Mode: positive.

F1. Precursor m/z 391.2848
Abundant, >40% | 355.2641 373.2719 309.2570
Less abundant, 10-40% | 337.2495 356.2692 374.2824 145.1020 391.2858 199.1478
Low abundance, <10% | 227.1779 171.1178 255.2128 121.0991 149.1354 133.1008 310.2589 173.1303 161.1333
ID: Formula C24H38O4, ion [M+H]+. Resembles 12-Ketolithocholic acid (CC(CCC(=O)O)C1CCC2C3CCC4CC(O)CCC4(C)C3CC(=O)C12C) but not peak for peak; possibly an isomer. (Steroids and steroid derivatives). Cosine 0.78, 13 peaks. Eluted at 5.0 min.
Assigned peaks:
  199.1478 C15H19+ loss of C9H20O4
  227.1779 C17H23+ loss of C7H16O4
  309.2570 C23H33+ loss of CH6O4
  355.2641 C24H35O2+ loss of 2 H2O
  373.2719 C24H37O3+ loss of H2O
  374.2824 C24H38O3+•
  391.2858 C24H39O4+ precursor

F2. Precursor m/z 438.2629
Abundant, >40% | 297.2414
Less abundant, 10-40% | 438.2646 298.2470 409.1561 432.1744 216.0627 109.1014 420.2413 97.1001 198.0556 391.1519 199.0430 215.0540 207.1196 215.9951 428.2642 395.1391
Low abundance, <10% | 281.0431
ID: lysophosphatidylethanolamine; LPE 15:1; C20H40NO7P; [M+H]+. Eluted at 5.1 min.
Assigned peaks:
  97.1001 C7H13+
  109.1014 C8H13+
  216.0627 C5H15NO6P+
  297.2414 C18H33O3+ loss of C2H8NO4P
  438.2646 C20H41NO7P+ precursor

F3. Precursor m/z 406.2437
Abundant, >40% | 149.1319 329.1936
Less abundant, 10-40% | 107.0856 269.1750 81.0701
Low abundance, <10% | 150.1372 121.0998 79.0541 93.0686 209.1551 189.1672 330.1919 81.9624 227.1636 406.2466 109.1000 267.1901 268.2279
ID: Likely formula C19H32O8 ([M+NH4]+, ion C19H36NO8+). Likely class: Carboxylic acids and derivatives. Eluted at 5.2 min.
Assigned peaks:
  79.0541 C6H7+
  81.0701 C6H9+
  107.0856 C8H11+
  149.1319 C11H17+
  269.1750 C15H25O4+ loss of C4H11NO4
  329.1936 C17H29O6+ loss of C2H7NO2
  330.1919 C16H28NO6+ loss of C3H8O2
  406.2466 C19H36NO8+ precursor

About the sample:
Organism: Homo sapiens
MS platform: maXis
Study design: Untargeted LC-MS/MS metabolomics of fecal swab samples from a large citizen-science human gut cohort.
Clinical group: unhealthy (not otherwise specified)
Extract: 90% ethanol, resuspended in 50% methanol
Material: feces
Project: AmericanGut3K dataset
Keywords: Fecal
Repository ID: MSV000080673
